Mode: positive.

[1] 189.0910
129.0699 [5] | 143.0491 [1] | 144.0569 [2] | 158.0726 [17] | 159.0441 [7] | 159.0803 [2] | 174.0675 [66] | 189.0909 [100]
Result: The ion is C12H13O2+. Eluted at 5.1 min.
Fragment ions: m/z 129.0699 C10H9+ | m/z 158.0726 C11H10O+• | m/z 159.0441 C10H7O2+ | m/z 174.0675 C11H10O2+• | m/z 189.0909 C12H13O2+ (precursor)

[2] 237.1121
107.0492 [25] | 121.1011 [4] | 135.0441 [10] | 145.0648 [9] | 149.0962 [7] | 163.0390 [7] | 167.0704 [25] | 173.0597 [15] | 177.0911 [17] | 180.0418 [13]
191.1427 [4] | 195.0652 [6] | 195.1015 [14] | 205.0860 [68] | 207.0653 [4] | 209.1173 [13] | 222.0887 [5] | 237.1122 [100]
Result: The ion is C13H17O4+. Eluted at 5.0 min.
Fragment ions: m/z 107.0492 C7H7O+ | m/z 135.0441 C8H7O2+ | m/z 145.0648 C10H9O+ | m/z 149.0962 C10H13O+ | m/z 163.0390 C9H7O3+ | m/z 167.0704 C9H11O3+ | m/z 173.0597 C11H9O2+ | m/z 177.0911 C11H13O2+ | m/z 180.0418 C9H8O4+• | m/z 195.0652 C10H11O4+ | m/z 195.1015 C11H15O3+ | m/z 205.0860 C12H13O3+ | m/z 207.0653 C11H11O4+ | m/z 209.1173 C12H17O3+ | m/z 237.1122 C13H17O4+ (precursor)

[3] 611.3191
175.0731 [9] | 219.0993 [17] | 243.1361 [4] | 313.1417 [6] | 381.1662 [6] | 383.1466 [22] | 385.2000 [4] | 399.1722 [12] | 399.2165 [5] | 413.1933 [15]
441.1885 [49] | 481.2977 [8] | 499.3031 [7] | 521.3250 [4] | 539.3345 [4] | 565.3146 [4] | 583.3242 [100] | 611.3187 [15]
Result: Not annotated. Eluted at 5.0 min.

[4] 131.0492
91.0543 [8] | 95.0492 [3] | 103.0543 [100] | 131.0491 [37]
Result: The ion is C9H7O+. Eluted at 5.0 min.
Fragment ions: m/z 103.0543 C8H7+ | m/z 131.0491 C9H7O+ (precursor)

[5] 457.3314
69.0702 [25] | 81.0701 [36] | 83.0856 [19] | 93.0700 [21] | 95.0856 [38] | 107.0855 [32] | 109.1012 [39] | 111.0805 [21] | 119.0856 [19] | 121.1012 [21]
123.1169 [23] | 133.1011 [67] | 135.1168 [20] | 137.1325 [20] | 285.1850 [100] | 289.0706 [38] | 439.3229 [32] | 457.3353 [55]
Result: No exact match. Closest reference: Ergosterol peroxide, CC(C)C(C)C=CC(C)C1CCC2C1(C)CCC1C23C=CC2(CC(O)CCC12C)OO3 ([M+H]+ 429.3363), shifted by +27.9949 (+CO). Ion C29H45O4+, neutral C29H44O4. The link is tentative. Eluted at 5.1 min.
Fragment ions: m/z 69.0702 C5H9+ | m/z 81.0701 C6H9+ | m/z 83.0856 C6H11+ | m/z 93.0700 C7H9+ | m/z 95.0856 C7H11+ | m/z 107.0855 C8H11+ | m/z 109.1012 C8H13+ | m/z 111.0805 C7H11O+ | m/z 119.0856 C9H11+ | m/z 137.1325 C10H17+ | m/z 457.3353 C29H45O4+ (precursor)

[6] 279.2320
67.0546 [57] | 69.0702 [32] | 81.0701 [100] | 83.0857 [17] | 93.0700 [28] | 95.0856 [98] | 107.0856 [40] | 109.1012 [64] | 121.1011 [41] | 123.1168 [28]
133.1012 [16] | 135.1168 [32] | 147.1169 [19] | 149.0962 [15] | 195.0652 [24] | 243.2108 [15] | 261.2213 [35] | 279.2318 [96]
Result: The ion is C18H31O2+. Class: Fatty Acyls. Eluted at 5.1 min.
Fragment ions: m/z 67.0546 C5H7+ | m/z 69.0702 C5H9+ | m/z 81.0701 C6H9+ | m/z 83.0857 C6H11+ | m/z 93.0700 C7H9+ | m/z 95.0856 C7H11+ | m/z 107.0856 C8H11+ | m/z 109.1012 C8H13+ | m/z 149.0962 C10H13O+ | m/z 243.2108 C18H27+ | m/z 261.2213 C18H29O+ | m/z 279.2318 C18H31O2+ (precursor)

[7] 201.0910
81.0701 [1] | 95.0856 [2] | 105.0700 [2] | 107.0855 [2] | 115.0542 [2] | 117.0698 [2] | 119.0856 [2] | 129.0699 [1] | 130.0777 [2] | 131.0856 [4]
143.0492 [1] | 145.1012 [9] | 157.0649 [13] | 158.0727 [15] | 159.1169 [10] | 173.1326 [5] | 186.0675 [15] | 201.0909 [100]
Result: The ion is C13H13O2+. May be an in-source fragment. Eluted at 5.1 min.
Fragment ions: m/z 81.0701 C6H9+ | m/z 105.0700 C8H9+ | m/z 115.0542 C9H7+ | m/z 117.0698 C9H9+ | m/z 119.0856 C9H11+ | m/z 129.0699 C10H9+ | m/z 130.0777 C10H10+• | m/z 131.0856 C10H11+ | m/z 143.0492 C10H7O+ | m/z 145.1012 C11H13+ | m/z 157.0649 C11H9O+ | m/z 158.0727 C11H10O+• | m/z 186.0675 C12H10O2+• | m/z 201.0909 C13H13O2+ (precursor)

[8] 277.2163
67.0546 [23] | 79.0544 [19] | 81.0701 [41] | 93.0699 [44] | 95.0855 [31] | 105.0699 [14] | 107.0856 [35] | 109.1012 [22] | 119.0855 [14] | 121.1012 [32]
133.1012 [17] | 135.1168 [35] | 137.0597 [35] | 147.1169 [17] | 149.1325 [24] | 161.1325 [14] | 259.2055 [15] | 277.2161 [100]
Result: The ion is C18H29O2+. Eluted at 5.0 min.
Fragment ions: m/z 67.0546 C5H7+ | m/z 79.0544 C6H7+ | m/z 81.0701 C6H9+ | m/z 93.0699 C7H9+ | m/z 95.0855 C7H11+ | m/z 105.0699 C8H9+ | m/z 107.0856 C8H11+ | m/z 109.1012 C8H13+ | m/z 119.0855 C9H11+ | m/z 137.0597 C8H9O2+ | m/z 149.1325 C11H17+ | m/z 161.1325 C12H17+ | m/z 259.2055 C18H27O+ | m/z 277.2161 C18H29O2+ (precursor)

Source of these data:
Source given for the study: environmental samples
Instrument: Q Exactive
Run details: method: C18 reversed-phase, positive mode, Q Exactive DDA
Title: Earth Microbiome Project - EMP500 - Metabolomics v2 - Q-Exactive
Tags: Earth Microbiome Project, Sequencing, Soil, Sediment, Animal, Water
